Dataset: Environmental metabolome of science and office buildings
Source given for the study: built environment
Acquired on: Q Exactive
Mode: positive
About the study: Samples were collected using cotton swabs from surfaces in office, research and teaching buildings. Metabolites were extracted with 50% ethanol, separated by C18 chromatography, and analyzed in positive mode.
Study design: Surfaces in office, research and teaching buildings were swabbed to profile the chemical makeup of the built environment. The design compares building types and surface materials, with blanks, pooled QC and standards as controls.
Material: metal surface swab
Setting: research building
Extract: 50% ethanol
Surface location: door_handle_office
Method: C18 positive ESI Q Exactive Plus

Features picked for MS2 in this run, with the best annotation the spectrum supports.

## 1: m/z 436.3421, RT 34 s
weak (below 10%):
210.0625, 89.0599
medium (10-30%):
167.0340 [C8H7O4+], 71.0855 [C5H11+], 57.0702 [C4H9+]
very strong (above 70% of base peak):
149.0233 [C8H5O3+]
Which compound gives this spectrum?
Likely formula C26H42O4 ([M+NH4]+, ion C26H46NO4+). Class: Benzene and substituted derivatives. Estimated probability 0.91.
Possible structures for C26H42O4 [M+NH4]+ (probability): Dinonyl phthalate, CCCCCCCCCOC(=O)c1ccccc1C(=O)OCCCCCCCCC (11%); Octyl decyl phthalate, CCCCCCCCCCOC(=O)c1ccccc1C(=O)OCCCCCCCC (5%); 1-O-heptyl 2-O-undecyl benzene-1,2-dicarboxylate, CCCCCCCCCCCOC(=O)c1ccccc1C(=O)OCCCCCCC (4%); bis(2-ethylheptyl) benzene-1,2-dicarboxylate, CCCCCC(CC)COC(=O)c1ccccc1C(=O)OCC(CC)CCCCC (3%); not listed (77%)

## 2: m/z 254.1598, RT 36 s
medium (10-30%):
231.0317, 230.9953, 211.0438, 131.0705 [C6H11O3+], 121.1012 [C9H13+], 121.0862 [C5H13O3+], 109.1012 [C8H13+], 107.0854 [C8H11+], 99.0440 [C5H7O2+], 97.1013 [C7H13+], 95.0490 [C6H7O+], 85.0647 [C5H9O+], 83.0855 [C6H11+], 71.0493 [C4H7O+], 69.0699 [C5H9+], 60.0446, 59.0494 [C3H7O+], 57.0702 [C4H9+]
strong (30-70%):
163.0965 [C7H15O4+ loss of C3H9NO2], 149.0231, 133.0859 [C6H13O3+], 106.0499, 95.0855 [C7H11+], 81.0700 [C6H9+]
very strong (above 70% of base peak):
209.1016 [C8H17O6+ loss of C2H7N], 103.0390 [C4H7O3+], 89.0596 [C4H9O2+], 87.0440 [C4H7O2+]
What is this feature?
The ion is C10H24NO6+. Estimated probability 0.98.

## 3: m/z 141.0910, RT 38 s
weak (below 10%):
131.9742, 123.0803 [C8H11O+ loss of H2O], 98.0680, 95.0855 [C7H11+ loss of CH2O2], 95.0491 [C6H7O+ loss of C2H6O], 90.9476, 81.0699 [C6H9+ loss of C2H4O2], 72.9371, 55.0181 [C3H3O+ loss of C5H10O]
medium (10-30%):
141.0909 [C8H13O2+ precursor], 113.9636
very strong (above 70% of base peak):
97.0648 [C6H9O+ loss of C2H4O]
Which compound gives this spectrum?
The ion is C8H13O2+. Estimated probability 0.99.

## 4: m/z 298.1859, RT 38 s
medium (10-30%):
279.2314, 257.2664, 215.0005, 131.0702 [C6H11O3+], 121.1010 [C9H13+], 121.0858 [C5H13O3+], 109.1014 [C8H13+], 107.0490 [C7H7O+], 99.0443 [C5H7O2+], 95.0855 [C7H11+], 95.0491 [C6H7O+], 93.0698 [C7H9+], 83.0853 [C6H11+], 81.0700 [C6H9+], 71.0855 [C5H11+], 69.0700 [C5H9+], 67.0543 [C5H7+], 57.0702 [C4H9+]
strong (30-70%):
275.0212, 257.0111, 256.2633, 235.1169 [C10H19O6+ loss of C2H9NO], 207.1223 [C9H19O5+ loss of C3H9NO2], 133.0860 [C6H13O3+], 103.0389 [C4H7O3+], 89.0596 [C4H9O2+], 87.0441 [C4H7O2+]
very strong (above 70% of base peak):
253.1281 [C10H21O7+ loss of C2H7N]
Annotation?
Likely formula C12H24O7 ([M+NH4]+, ion C12H28NO7+). Estimated probability 0.92.

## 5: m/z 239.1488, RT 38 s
weak (below 10%):
203.0909, 195.1228 [C8H19O5+ loss of C2H4O], 177.1121 [C8H17O4+ loss of C2H6O2], 163.0751, 151.0963 [C6H15O4+ loss of C4H8O2], 107.0702 [C4H11O3+], 105.0334 [C7H5O+]
medium (10-30%):
239.1482 [C10H23O6+ precursor]
strong (30-70%):
133.0859 [C6H13O3+]
very strong (above 70% of base peak):
89.0597 [C4H9O2+]
What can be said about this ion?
The ion is C10H23O6+. Class: Organooxygen compounds. May be an in-source fragment. Estimated probability 1.00.

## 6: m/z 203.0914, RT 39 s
weak (below 10%):
169.0858, 157.0858 [C8H13O3+ loss of CH2O2], 141.0909 [C8H13O2+ loss of CH2O3], 139.9817, 127.0752 [C7H11O2+ loss of C2H4O3], 125.0960 [C8H13O+ loss of CH2O4], 125.0595 [C7H9O2+ loss of C2H6O3], 109.0647 [C7H9O+ loss of C2H6O4], 104.0704, 97.0646 [C6H9O+], 87.0440 [C4H7O2+], 84.0444, 60.0446
medium (10-30%):
185.0807 [C9H13O4+ loss of H2O], 184.0966, 167.0700 [C9H11O3+ loss of 2 H2O], 139.0752 [C8H11O2+ loss of CH2O2 + H2O], 123.0803 [C8H11O+ loss of CH4O4], 99.0440 [C5H7O2+], 86.0600, 83.0491 [C5H7O+], 57.0337 [C3H5O+], 55.0545 [C4H7+]
strong (30-70%):
147.0650 [C6H11O4+ loss of C3H4O]
very strong (above 70% of base peak):
203.0911 [C9H15O5+ precursor], 129.0545 [C6H9O3+ loss of C3H6O2], 111.0440 [C6H7O2+ loss of C3H8O3], 101.0597 [C5H9O2+]
Identity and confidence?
The ion is C9H15O5+. Estimated probability 0.98.

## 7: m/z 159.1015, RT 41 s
weak (below 10%):
153.9557, 142.0945, 141.9587, 141.0547, 135.9699, 135.9453, 125.9610, 117.9593, 114.0913, 99.0803 [C6H11O+ loss of C2H4O2], 99.0440 [C5H7O2+ loss of C3H8O], 98.0681, 90.9476, 88.9684, 72.9371, 71.0492 [C4H7O+ loss of C4H8O2]
medium (10-30%):
146.9611, 131.9742, 128.9506, 123.0803 [C8H11O+ loss of 2 H2O], 113.0596 [C6H9O2+ loss of C2H6O], 95.0855 [C7H11+ loss of CH2O2 + H2O], 81.0698 [C6H9+ loss of C2H6O3], 55.9347
strong (30-70%):
141.0909 [C8H13O2+ loss of H2O], 113.9636
very strong (above 70% of base peak):
97.0647 [C6H9O+ loss of C2H6O2]
What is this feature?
Likely formula C8H14O3 ([M+H]+, ion C8H15O3+). Estimated probability 0.98.

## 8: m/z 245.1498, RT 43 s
weak (below 10%):
245.1521 [C11H21N2O4+ precursor], 217.0747, 210.1125 [C11H16NO3+ loss of H2O + NH3], 204.9274, 200.1279 [C10H18NO3+ loss of CH3NO], 199.0640, 192.1017, 151.0750, 114.0910, 111.0440 [C6H7O2+], 101.0790, 101.0598, 81.0700
medium (10-30%):
228.1227 [C11H18NO4+ loss of NH3], 128.0706 [C6H10NO2+]
very strong (above 70% of base peak):
100.0757 [C5H10NO+]
What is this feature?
Likely formula C11H20N2O4 ([M+H]+, ion C11H21N2O4+). Estimated probability 0.73.

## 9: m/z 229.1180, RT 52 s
weak (below 10%):
212.1279, 193.1222, 168.1019 [C9H14NO2+ loss of CH3NO2], 167.0703 [C9H11O3+ loss of CH6N2O], 150.0912 [C9H12NO+ loss of CH5NO3], 133.1011, 128.0704 [C6H10NO2+], 109.0649 [C7H9O+], 99.0441 [C5H7O2+], 86.0964 [C5H12N+], 85.0648 [C5H9O+], 81.0699 [C6H9+], 71.0493 [C4H7O+], 67.0543 [C5H7+]
medium (10-30%):
229.1189 [C10H17N2O4+ precursor], 165.0910, 125.0596 [C7H9O2+], 123.0803 [C8H11O+], 116.0705 [C5H10NO2+], 109.1011 [C8H13+], 95.0855 [C7H11+], 61.0399
strong (30-70%):
169.0859 [C9H13O3+ loss of CH4N2O], 151.0753 [C9H11O2+ loss of CH6N2O2], 118.0862 [C5H12NO2+], 84.0444 [C4H6NO+], 72.0808 [C4H10N+]
very strong (above 70% of base peak):
183.1130 [C9H15N2O2+ loss of CH2O2]
What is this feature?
Likely formula C10H16N2O4 ([M+H]+, ion C10H17N2O4+). Class: Carboxylic acids and derivatives. Estimated probability 0.94.

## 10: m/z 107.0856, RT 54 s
weak (below 10%):
95.0490, 92.0575, 80.0495, 67.0543 [C5H7+ loss of C3H4], 65.0387 [C5H5+ loss of C3H6], 60.0446, 53.0389
strong (30-70%):
105.0699
very strong (above 70% of base peak):
107.0855 [C8H11+ precursor], 91.0542 [C7H7+ loss of CH4], 79.0542 [C6H7+ loss of C2H4]
What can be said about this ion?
The ion is C8H11+. May be an in-source fragment. Estimated probability 1.00.

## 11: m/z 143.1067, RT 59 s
weak (below 10%):
126.0994, 125.0599, 108.0889, 98.0680, 97.0647 [C6H9O+ loss of C2H6O], 97.0076, 84.9596, 81.0699 [C6H9+ loss of C2H6O2], 79.0542 [C6H7+ loss of C2H8O2], 72.0525, 69.0699 [C5H9+ loss of C3H6O2], 67.0543, 59.0494 [C3H7O+ loss of C5H8O], 57.0702 [C4H9+ loss of C4H6O2]
medium (10-30%):
125.0231, 98.0600, 97.1011 [C7H13+ loss of CH2O2], 83.0855 [C6H11+ loss of C2H4O2], 83.0490 [C5H7O+ loss of C3H8O], 73.0648 [C4H9O+ loss of C4H6O], 69.0336 [C4H5O+ loss of C4H10O], 55.0546 [C4H7+ loss of C4H8O2]
strong (30-70%):
143.1066 [C8H15O2+ precursor], 125.0960 [C8H13O+ loss of H2O], 120.0236, 107.0855 [C8H11+ loss of 2 H2O], 85.0648 [C5H9O+ loss of C3H6O]
very strong (above 70% of base peak):
71.0492 [C4H7O+ loss of C4H8O]
Best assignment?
The ion is C8H15O2+. Estimated probability 1.00.

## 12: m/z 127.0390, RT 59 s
weak (below 10%):
110.0602, 109.1012, 109.0649, 108.0444, 100.0757, 99.0805, 99.0440 [C5H7O2+ loss of CO], 98.0600, 86.0601, 85.0648, 85.0284 [C4H5O2+ loss of C2H2O], 84.9596, 84.0445, 83.0491 [C5H7O+ loss of CO2], 82.0651, 81.0335 [C5H5O+ loss of CH2O2], 80.0495, 79.0543, 71.0492 [C4H7O+ loss of C2O2], 69.0335 [C4H5O+ loss of C2H2O2], 67.0543, 57.0338 [C3H5O+ loss of C3H2O2], 55.0546 [C4H7+ loss of C2O3], 55.0182 [C3H3O+ loss of C3H4O2], 53.0389 [C4H5+ loss of C2H2O3]
medium (10-30%):
109.0284 [C6H5O2+ loss of H2O], 81.0699
very strong (above 70% of base peak):
127.0390 [C6H7O3+ precursor]
Which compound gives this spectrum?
The ion is C6H7O3+. Estimated probability 1.00.

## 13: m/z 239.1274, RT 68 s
weak (below 10%):
221.1520, 221.0795, 203.1075 [C13H15O2+ loss of 2 H2O], 193.0857 [C11H13O3+ loss of C2H6O], 181.0857 [C10H13O3+ loss of C3H6O], 179.1064 [C11H15O2+ loss of C2H4O2], 179.0696 [C10H11O3+ loss of C3H8O], 176.0388, 161.0960 [C11H13O+ loss of C2H6O3], 123.0805 [C8H11O+], 111.0805 [C7H11O+], 109.1012 [C8H13+], 109.0645 [C7H9O+], 73.0284 [C3H5O2+]
medium (10-30%):
221.1164 [C13H17O3+ loss of H2O], 216.0118, 195.1226, 99.0441 [C5H7O2+], 95.0855 [C7H11+], 95.0492 [C6H7O+], 81.0699 [C6H9+], 59.0493 [C3H7O+], 57.0701 [C4H9+]
strong (30-70%):
239.1261 [C13H19O4+ precursor], 163.0752 [C10H11O2+ loss of C3H8O2], 133.0858 [C6H13O3+], 105.0335 [C7H5O+]
very strong (above 70% of base peak):
89.0596 [C4H9O2+]
Best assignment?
Likely formula C13H18O4 ([M+H]+, ion C13H19O4+). Estimated probability 0.81.

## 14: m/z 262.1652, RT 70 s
medium (10-30%):
256.9397, 244.1183, 239.0395, 227.1279 [C12H19O4+ loss of H2O + NH3], 221.0794, 209.1174 [C12H17O3+ loss of 2 H2O + NH3], 198.1127 [C10H16NO3+ loss of C2H8O2], 185.0807 [C9H13O4+ loss of C3H11NO], 177.0072, 158.9964, 153.0912 [C9H13O2+], 151.0754 [C9H11O2+], 149.0961 [C10H13O+], 127.0755 [C7H11O2+], 109.0646 [C7H9O+], 106.0500, 105.0700 [C8H9+], 99.0441 [C5H7O2+], 95.0855 [C7H11+], 90.9766, 81.0699 [C6H9+], 81.0336 [C5H5O+], 70.0653, 60.0447
strong (30-70%):
238.9281, 181.0497, 95.0492 [C6H7O+]
very strong (above 70% of base peak):
87.0440 [C4H7O2+]
Annotation?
The ion is C12H24NO5+. Estimated probability 0.94.

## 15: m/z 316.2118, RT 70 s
weak (below 10%):
217.1263, 209.0810, 197.0808, 194.0573, 184.1694, 175.0963 [C8H15O4+], 159.0650 [C7H11O4+], 150.0630, 149.0596 [C9H9O2+], 123.1167 [C9H15+], 115.0388 [C5H7O3+], 85.0647 [C5H9O+], 84.0807 [C5H10N+], 81.0699 [C6H9+], 62.0602
medium (10-30%):
176.0916 [C7H14NO4+], 87.0440 [C4H7O2+]
strong (30-70%):
216.1229 [C10H18NO4+], 102.0913 [C5H12NO+]
very strong (above 70% of base peak):
316.2114 [C16H30NO5+ precursor]
Annotation?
Likely formula C16H29NO5 ([M+H]+, ion C16H30NO5+). Estimated probability 0.98.
Possible structures for C16H29NO5 [M+H]+ (probability): COC(=O)CCC(=O)OCCN1C(C)(C)CC(O)CC1(C)C (49%); C=C(CC(=O)OC)OOCCN1C(C)(C)CC(O)CC1(C)C (6%); COC(=O)CCC(=O)OCCN1C(C)(C)CCC(O)C1(C)C (3%); not listed (42%)

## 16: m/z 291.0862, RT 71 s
weak (below 10%):
259.1150, 249.1572, 207.0652 [C11H11O4+ loss of C4H4O2], 161.0598 [C10H9O2+], 140.0424
medium (10-30%):
291.0878 [C15H15O6+ precursor], 165.0546 [C9H9O3+], 147.0439 [C9H7O2+]
strong (30-70%):
123.0440 [C7H7O2+]
very strong (above 70% of base peak):
139.0389 [C7H7O3+]
Annotation?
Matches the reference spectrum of epicatechin. Formula C15H14O6, ion [M+H]+, structure Oc1cc(O)c2c(c1)OC(c1ccc(O)c(O)c1)C(O)C2. The isomer 3`,4,4`,5,7-Pentahydroxyflavan (Oc1cc(O)c2c(c1)OC(c1ccc(O)c(O)c1)CC2O) fits about as well. (Flavonoids)

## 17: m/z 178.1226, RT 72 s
weak (below 10%):
161.0960 [C11H13O+ loss of NH3], 159.9692, 155.9747, 151.1116 [C10H15O+ loss of HCN], 151.0753, 149.9851, 137.0961 [C9H13O+ loss of C2H3N], 137.0601, 133.1012 [C10H13+ loss of CH3NO], 133.0646 [C9H9O+ loss of C2H7N], 131.9742, 123.0444, 120.0525, 119.0853 [C9H11+ loss of C2H5NO], 113.9636, 109.0646 [C7H9O+ loss of C4H7N], 105.0698 [C8H9+ loss of C3H7NO], 95.0853 [C7H11+ loss of C4H5NO], 93.0699 [C7H9+ loss of C4H7NO], 91.0541 [C7H7+ loss of C4H9NO], 88.0216, 73.0284, 55.0182 [C3H3O+]
medium (10-30%):
161.0596, 147.0439, 58.0654 [C3H8N+]
strong (30-70%):
119.0491 [C8H7O+ loss of C3H9N]
very strong (above 70% of base peak):
178.1224 [C11H16NO+ precursor]
What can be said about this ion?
The ion is C11H16NO+. Estimated probability 0.94.
Possible structures for C11H16NO [M]+ (probability): trimethyl(phenacyl)azanium, C[N+](C)(C)CC(=O)c1ccccc1 (33%); not listed (67%)

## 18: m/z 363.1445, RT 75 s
weak (below 10%):
318.1089, 313.1076 [C18H17O5+ loss of CH6O2], 250.0862, 191.0702 [C11H11O3+], 182.0536, 123.0442
medium (10-30%):
232.0756, 181.0498 [C9H9O4+]
strong (30-70%):
303.1412
very strong (above 70% of base peak):
167.0702 [C9H11O3+]
What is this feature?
Likely formula C19H22O7 ([M+H]+, ion C19H23O7+). Estimated probability 0.93.

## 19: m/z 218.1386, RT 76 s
weak (below 10%):
212.9539, 199.9965, 194.9821, 184.1049, 155.1065 [C9H15O2+ loss of CH5NO2], 141.0908, 137.0962 [C9H13O+ loss of CH7NO3], 127.0752 [C7H11O2+ loss of C3H9NO2], 123.0803 [C8H11O+ loss of C2H9NO3], 113.0596
medium (10-30%):
194.9435, 176.9714, 165.0909 [C10H13O2+ loss of 2 H2O + NH3], 99.0440 [C5H7O2+]
very strong (above 70% of base peak):
183.1015 [C10H15O3+ loss of H2O + NH3]
Identity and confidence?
Likely formula C10H16O4 ([M+NH4]+, ion C10H20NO4+). Estimated probability 0.99.

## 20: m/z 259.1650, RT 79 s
weak (below 10%):
224.1283 [C12H18NO3+ loss of H2O + NH3], 217.9596, 214.1438 [C11H20NO3+ loss of CH3NO], 213.9692, 195.9577, 194.9435, 190.9530, 172.9421, 113.0596, 111.0440 [C6H7O2+]
medium (10-30%):
259.1686, 242.1383 [C12H20NO4+ loss of NH3], 128.0705 [C6H10NO2+]
very strong (above 70% of base peak):
114.0913 [C6H12NO+]
What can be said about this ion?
Likely formula C12H22N2O4 ([M+H]+, ion C12H23N2O4+). Class: Fatty Acyls. Estimated probability 0.95.
Possible structures for C12H22N2O4 [M+H]+ (probability): NC(=O)CCCCC(=O)NCCCCCC(=O)O (in silico) (11%); not listed (89%)
